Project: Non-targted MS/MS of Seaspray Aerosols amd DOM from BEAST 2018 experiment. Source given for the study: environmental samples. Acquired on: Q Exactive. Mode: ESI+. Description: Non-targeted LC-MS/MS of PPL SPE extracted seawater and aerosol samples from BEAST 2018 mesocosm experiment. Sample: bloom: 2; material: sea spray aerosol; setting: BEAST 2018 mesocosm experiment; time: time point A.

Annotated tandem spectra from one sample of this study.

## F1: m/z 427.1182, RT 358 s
117.0538, 105 C5H9O3+; 153.0148, 230 C5H6NaO4+; 157.0462, 15; 159.0642, 111 C7H11O4+; 181.0459, 40 C7H10NaO4+; 251.0511, 58 C10H12NaO6+ loss of C7H12O5; 269.0615, 999 C10H14NaO7+ loss of C7H10O4; 311.0717, 178 C12H16NaO8+ loss of C5H8O3; 367.0975, 213 C15H20NaO9+ loss of C2H4O2; 427.1183, 777 precursor
ID: Ion C17H24NaO11+, likely [M+Na]+ of C17H24O11; structure open. Class: Glycerolipids.

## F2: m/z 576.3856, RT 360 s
93.0693, 58 C7H9+; 105.0692, 53 C8H9+; 107.0848, 48 C8H11+; 114.0542, 273 C5H8NO2+; 119.0847, 53 C9H11+; 132.0646, 57 C5H10NO3+; 490.3125, 46 C28H44NO6+ loss of C5H10O; 540.3642, 88 C33H50NO5+ loss of 2 H2O; 558.3751, 999 C33H52NO6+ loss of H2O; 576.3852, 742 precursor
ID: Ion formula C33H54NO7+; adduct and structure open.

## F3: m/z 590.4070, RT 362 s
87.0436, 110 C4H7O2+; 89.0592, 999 C4H9O2+; 101.0591, 114 C5H9O2+; 103.0747, 302 C5H11O2+; 133.0850, 569 C6H13O3+; 147.1006, 290 C7H15O3+; 161.1161, 49 C8H17O3+; 177.1110, 95 C8H17O4+; 191.1264, 122 C9H19O4+; 205.1420, 45 C10H21O4+
ID: Ion C27H60NO12+, likely [M+NH4]+ of C27H56O12; structure open.

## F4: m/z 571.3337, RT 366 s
94.0645, 58 C6H8N+; 96.0801, 54 C6H10N+; 105.0692, 53 C8H9+; 133.0638, 62 C9H9O+; 150.0904, 85 C9H12NO+; 178.1215, 123 C11H16NO+; 318.2408, 72 C20H32NO2+; 509.3343, 101 C31H45N2O4+ loss of CH2O3; 527.3444, 999 C31H47N2O5+ loss of CO2; 571.3331, 288 precursor
ID: Ion C32H47N2O7+, likely [M+H]+ of C32H46N2O7; structure open.

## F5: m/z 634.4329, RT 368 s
87.0436, 132 C4H7O2+; 89.0592, 999 C4H9O2+; 101.0591, 109 C5H9O2+; 103.0747, 231 C5H11O2+; 131.0695, 36; 133.0851, 638 C6H13O3+; 147.1006, 239 C7H15O3+; 161.1163, 35; 177.1110, 130 C8H17O4+; 191.1265, 108 C9H19O4+
ID: Ion C29H64NO13+, likely [M+NH4]+ of C29H60O13; structure open. Class: Organooxygen compounds.

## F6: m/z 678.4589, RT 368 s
87.0436, 147 C4H7O2+; 89.0592, 999 C4H9O2+; 101.0591, 125 C5H9O2+; 103.0747, 269 C5H11O2+; 131.0694, 34; 133.0850, 550 C6H13O3+; 147.1006, 251 C7H15O3+; 177.1110, 100 C8H17O4+; 191.1265, 99 C9H19O4+; 205.1420, 37
ID: Ion C31H68NO14+, likely [M+NH4]+ of C31H64O14; structure open. Class: Organooxygen compounds.

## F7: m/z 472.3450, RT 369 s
89.0592, 486 C4H9O2+; 101.0591, 220 C5H9O2+; 103.0747, 999 C5H11O2+; 115.0745, 117 C6H11O2+; 117.0902, 473 C6H13O2+; 147.1006, 245 C7H15O3+; 161.1162, 444 C8H17O3+; 175.1316, 125 C9H19O3+; 219.1577, 162 C11H23O4+; 455.3191, 160 C22H47O9+ loss of NH3
ID: Ion C22H50NO9+, likely [M+NH4]+ of C22H46O9; structure open. Class: Organooxygen compounds.

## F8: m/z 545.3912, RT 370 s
96.0802, 17 C6H10N+; 140.1059, 14 C8H14NO+; 210.1478, 14 C12H20NO2+; 222.1477, 21 C13H20NO2+; 246.2201, 90 C17H28N+; 264.2304, 143 C17H30NO+; 468.3440, 80 C30H46NO3+ loss of C2H7NO2; 509.3741, 18; 527.3815, 139 C32H51N2O4+ loss of H2O; 545.3919, 999 precursor
ID: Ion formula C32H53N2O5+; adduct and structure open.

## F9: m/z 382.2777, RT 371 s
97.0642, 175 C6H9O+; 103.0747, 54 C5H11O2+; 115.0746, 999 C6H11O2+; 117.0902, 195 C6H13O2+; 131.0695, 40 C6H11O3+; 173.1161, 45 C9H17O3+; 175.1317, 50 C9H19O3+; 187.0952, 43 C9H15O4+ loss of C9H25NO3; 346.1999, 39; 382.2734, 51 precursor
ID: Ion C18H40NO7+, likely [M+NH4]+ of C18H36O7; structure open. Class: Organooxygen compounds.
Ranked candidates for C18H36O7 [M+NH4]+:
0.07 CC(O)COC(C)COC(C)COC(C)COC(C)COCC1CO1 (in silico)
0.04 CC(O)COC(C)COCC(C)OCC(C)OCC1COC(C)(C)O1
0.03 CC(=O)COCC(C)OCC(C)OCC(C)OCC(C)OCC(C)O (in silico)
0.86 none of these

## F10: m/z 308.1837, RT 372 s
101.0590, 59 C5H9O2+; 121.1003, 75 C9H13+ loss of C8H13NO4; 124.0749, 56 C7H10NO+ loss of C10H16O3; 148.0747, 51 C9H10NO+ loss of C8H16O3; 196.0955, 85 C10H14NO3+ loss of C7H12O; 220.0955, 53 C12H14NO3+ loss of C5H12O; 244.1680, 147 C16H22NO+ loss of CH2O2 + H2O; 272.1628, 493 C17H22NO2+ loss of 2 H2O; 290.1732, 999 C17H24NO3+ loss of H2O; 308.1836, 357 precursor
ID: Ion C17H26NO4+, likely [M+H]+ of C17H25NO4; structure open.

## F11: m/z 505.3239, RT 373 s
98.0973, 29; 177.0898, 35; 230.1890, 29; 248.1992, 36; 330.2280, 29; 389.2776, 65 C23H37N2O3+ loss of C5H8O3; 425.3132, 56 C27H41N2O2+ loss of CH4O4; 469.3032, 364 C28H41N2O4+ loss of 2 H2O; 487.3134, 999 C28H43N2O5+ loss of H2O; 505.3232, 835 precursor
ID: Ion formula C28H45N2O6+; adduct and structure open.

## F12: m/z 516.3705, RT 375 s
89.0592, 730 C4H9O2+; 101.0591, 240 C5H9O2+; 103.0747, 999 C5H11O2+; 115.0746, 115 C6H11O2+; 117.0902, 256 C6H13O2+; 133.0850, 201 C6H13O3+; 147.1005, 421 C7H15O3+; 161.1162, 316 C8H17O3+; 191.1264, 99 C9H19O4+; 205.1421, 185 C10H21O4+
ID: Ion C24H54NO10+, likely [M+NH4]+ of C24H50O10; structure open.

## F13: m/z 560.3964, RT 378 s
87.0436, 130 C4H7O2+; 89.0592, 999 C4H9O2+; 101.0591, 278 C5H9O2+; 103.0747, 931 C5H11O2+; 117.0902, 173 C6H13O2+; 133.0850, 257 C6H13O3+; 147.1006, 511 C7H15O3+; 161.1162, 276 C8H17O3+; 191.1266, 100 C9H19O4+; 205.1422, 200 C10H21O4+
ID: Ion C26H58NO11+, likely [M+NH4]+ of C26H54O11; structure open. Class: Organooxygen compounds.

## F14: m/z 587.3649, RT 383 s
89.0592, 283; 103.0747, 161 C5H11O2+; 110.0957, 150 C7H12N+; 122.0592, 207 C7H8NO+; 246.2201, 270 C17H28N+; 247.2235, 237; 471.3339, 473 C32H43N2O+ loss of CH8O6; 489.3443, 682 C32H45N2O2+ loss of CH6O5; 551.3434, 409 C33H47N2O5+ loss of 2 H2O; 569.3541, 999 C33H49N2O6+ loss of H2O
ID: Ion C33H51N2O7+; neutral C33H50N2O7, RDBE 10; structure open.

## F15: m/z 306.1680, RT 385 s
148.0746, 61 C9H10NO+ loss of C8H14O3; 162.0902, 45 C10H12NO+ loss of C7H12O3; 176.1058, 69 C11H14NO+ loss of C6H10O3; 202.1211, 99 C13H16NO+ loss of C4H8O3; 218.1525, 79 C14H20NO+ loss of C3H4O3; 232.1682, 58 C15H22NO+ loss of C2H2O3; 242.1523, 69 C16H20NO+ loss of CH2O2 + H2O; 260.1628, 313 C16H22NO2+ loss of CH2O2; 288.1575, 999 C17H22NO3+ loss of H2O; 306.1678, 720 precursor
ID: Ion C17H24NO4+, likely [M+H]+ of C17H23NO4; structure open.

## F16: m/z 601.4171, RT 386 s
120.0799, 45 C8H10N+; 122.0955, 51 C8H12N+; 123.1032, 21; 246.2200, 102 C17H28N+; 262.2152, 51 C17H28NO+; 274.2144, 24 C18H28NO+; 557.3577, 32; 565.4001, 29; 583.4083, 108 C35H55N2O5+ loss of H2O; 601.4181, 999 precursor
ID: Ion formula C35H57N2O6+; adduct and structure open.

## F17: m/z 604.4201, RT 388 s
87.0435, 117 C4H7O2+; 89.0591, 999 C4H9O2+; 101.0590, 198 C5H9O2+; 103.0746, 542 C5H11O2+; 133.0850, 388 C6H13O3+; 147.1005, 427 C7H15O3+; 161.1161, 111 C8H17O3+; 191.1264, 134 C9H19O4+; 264.2306, 104 C17H30NO+; 586.4258, 143
ID: Ion C28H62NO12+, likely [M+NH4]+ of C28H58O12; structure open. Class: Organooxygen compounds.

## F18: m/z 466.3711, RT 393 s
132.1010, 34 C6H14NO2+; 146.1165, 34 C7H16NO2+; 184.2047, 25 C12H26N+; 228.2307, 133 C14H30NO+; 272.2566, 424 C16H34NO2+ loss of C8H18O5; 316.2825, 206 C18H38NO3+ loss of C6H14O4; 360.3084, 132 C20H42NO4+ loss of C4H10O3; 404.3342, 106 C22H46NO5+ loss of C2H6O2; 448.3603, 29 C24H50NO6+ loss of H2O; 466.3711, 999 precursor
ID: Tentative composition C24H52NO7+.

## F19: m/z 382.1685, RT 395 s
87.0435, 10; 99.0433, 11; 117.0538, 106 C5H9O3+; 147.0641, 42 C6H11O4+; 159.0642, 999 C7H11O4+; 189.0744, 419 C8H13O5+ loss of C7H15NO5; 305.1214, 13
ID: Ion C15H28NO10+, likely [M+NH4]+ of C15H24O10; structure open.
Ranked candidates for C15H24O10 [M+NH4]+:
0.06 CC(=O)OCC(COC(C)=O)OCOC(COC(C)=O)COC(C)=O (in silico)
0.04 CC(=O)OCC(COCOCC(COC(C)=O)OC(C)=O)OC(C)=O (in silico)
0.90 none of these

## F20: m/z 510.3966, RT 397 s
88.0751, 36 C4H10NO+; 132.1010, 29 C6H14NO2+; 228.2307, 270 C14H30NO+; 272.2565, 332 C16H34NO2+; 316.2824, 202 C18H38NO3+ loss of C8H18O5; 404.3342, 102 C22H46NO5+ loss of C4H10O3; 448.3604, 80 C24H50NO6+ loss of C2H6O2; 466.3285, 31; 492.3859, 66 C26H54NO7+ loss of H2O; 510.3961, 999 precursor
ID: Level 4: C26H56NO8+.

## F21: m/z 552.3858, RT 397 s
98.0940, 71; 150.1245, 18; 164.1422, 22; 206.1525, 36 C13H20NO+; 290.2094, 18; 480.3442, 84 C31H46NO3+ loss of H8O4; 498.3542, 397 C31H48NO4+ loss of 3 H2O; 516.3647, 650 C31H50NO5+ loss of 2 H2O; 534.3751, 449 C31H52NO6+ loss of H2O; 552.3862, 999 precursor
ID: Ion formula C31H54NO7+; adduct and structure open.

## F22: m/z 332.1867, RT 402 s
127.0566, 91 C7H11S+; 167.0877, 167 C10H15S+ loss of C6H15NO4; 169.1033, 330 C10H17S+ loss of C6H13NO4; 184.1141, 229 C10H18NS+ loss of C6H12O4; 186.1297, 105 C10H20NS+ loss of C6H10O4; 198.1473, 170 C11H20NO2+ loss of C5H10O2S; 202.1244, 345 C10H20NOS+ loss of C6H10O3; 248.1297, 999 C11H22NO3S+ loss of C5H8O; 270.1866, 97 C15H28NOS+ loss of CH2O3; 296.1657, 128 C16H26NO2S+ loss of 2 H2O
ID: Ion C16H30NO4S+, likely [M+H]+ of C16H29NO4S; structure open.

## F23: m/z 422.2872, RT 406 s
107.0848, 237 C8H11+; 113.0225, 319 C5H5O3+; 117.0538, 999 C5H9O3+; 159.0642, 977 C7H11O4+; 175.0742, 235 C11H11O2+; 179.1054, 188 C11H15O2+; 229.0692, 651; 303.1934, 420 C19H27O3+ loss of C5H13NO2; 345.1158, 833; 387.1259, 196
ID: Ion formula C24H40NO5+; adduct and structure open.

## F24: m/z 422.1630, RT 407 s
107.0848, 144 C8H11+; 113.0226, 336 C5H5O3+; 117.0538, 975 C5H9O3+; 159.0642, 999 C7H11O4+; 175.0742, 129 C11H11O2+; 179.1055, 120 C11H15O2+; 229.0693, 727 C10H13O6+ loss of C7H15NO5; 303.1936, 250; 345.1159, 897 C15H21O9+ loss of C2H7NO2; 387.1261, 198 C17H23O10+ loss of H2O + NH3
ID: Ion C17H28NO11+, likely [M+NH4]+ of C17H24O11; structure open.

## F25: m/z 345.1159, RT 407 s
75.0438, 40 C3H7O2+; 85.0280, 157 C4H5O2+; 113.0226, 563 C5H5O3+; 117.0539, 999 C5H9O3+; 159.0646, 41 C7H11O4+ loss of C8H10O5; 169.0485, 85 C8H9O4+ loss of C7H12O5; 183.0640, 62 C9H11O4+ loss of C6H10O5; 187.0590, 52 C8H11O5+ loss of C7H10O4; 229.0693, 503 C10H13O6+ loss of C5H8O3; 345.1164, 272 precursor
ID: Tentative composition C15H21O9+. May be an in-source fragment of F24.

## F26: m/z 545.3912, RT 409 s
135.0795, 114 C9H11O+; 138.1267, 115 C9H16N+; 192.1734, 57 C13H22N+; 278.2460, 251 C18H32NO+; 334.2718, 79 C21H36NO2+; 352.2825, 49 C21H38NO3+ loss of C11H15NO2; 405.3211, 63 C25H43NO3+•; 433.3157, 51 C26H43NO4+•; 527.3807, 161 C32H51N2O4+ loss of H2O; 545.3914, 999 precursor
ID: Tentative composition C32H53N2O5+.

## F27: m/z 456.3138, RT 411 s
101.0591, 26; 103.0747, 126 C5H11O2+; 115.0746, 33; 117.0902, 181 C6H13O2+; 131.0694, 999 C6H11O3+; 175.1317, 76 C9H19O3+; 189.1108, 53 C9H17O4+; 233.1732, 23; 247.1523, 21; 439.2872, 32
ID: Ion C21H46NO9+, likely [M+NH4]+ of C21H42O9; structure open. Class: Organooxygen compounds.
Ranked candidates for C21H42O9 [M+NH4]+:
0.19 CC(O)COC(C)COC(C)COC(C)COC(C)COC(C)COC(C)C(=O)O (in silico)
0.08 CC(O)COC(C)COC(C)COC(C)COC(C)COC(C)COCCC(=O)O
0.73 none of these

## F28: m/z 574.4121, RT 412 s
87.0435, 106 C4H7O2+; 89.0591, 658 C4H9O2+; 101.0591, 259 C5H9O2+; 103.0747, 999 C5H11O2+; 115.0746, 179 C6H11O2+; 117.0902, 309 C6H13O2+; 133.0850, 208 C6H13O3+; 147.1005, 394 C7H15O3+; 161.1162, 331 C8H17O3+; 205.1420, 148 C10H21O4+
ID: Ion C27H60NO11+, likely [M+NH4]+ of C27H56O11; structure open. Class: Organooxygen compounds.

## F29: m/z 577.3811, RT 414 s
98.0958, 32 C6H12N+; 159.0794, 23 C11H11O+; 177.0898, 59 C11H13O2+; 230.1886, 27 C16H24N+; 248.1991, 35 C16H26NO+; 365.2413, 31 C20H33N2O4+; 523.3499, 22; 541.3599, 294 C32H49N2O5+ loss of 2 H2O; 559.3705, 560 C32H51N2O6+ loss of H2O; 577.3819, 999 precursor
ID: Ion formula C32H53N2O7+; adduct and structure open.

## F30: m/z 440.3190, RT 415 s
97.0641, 176 C6H9O+; 99.0797, 43 C6H11O+; 115.0745, 999 C6H11O2+; 117.0901, 772 C6H13O2+; 131.0693, 100 C6H11O3+; 173.1161, 82 C9H17O3+; 175.1316, 277 C9H19O3+; 231.1573, 73 C12H23O4+; 233.1730, 77 C12H25O4+; 440.3167, 52 precursor
ID: Ion C21H46NO8+, likely [M+NH4]+ of C21H42O8; structure open.
Ranked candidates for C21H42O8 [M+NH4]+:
0.13 CC(O)COC(C)COC(C)COC(C)COC(C)COC(C)COCC1CO1 (in silico)
0.87 none of these
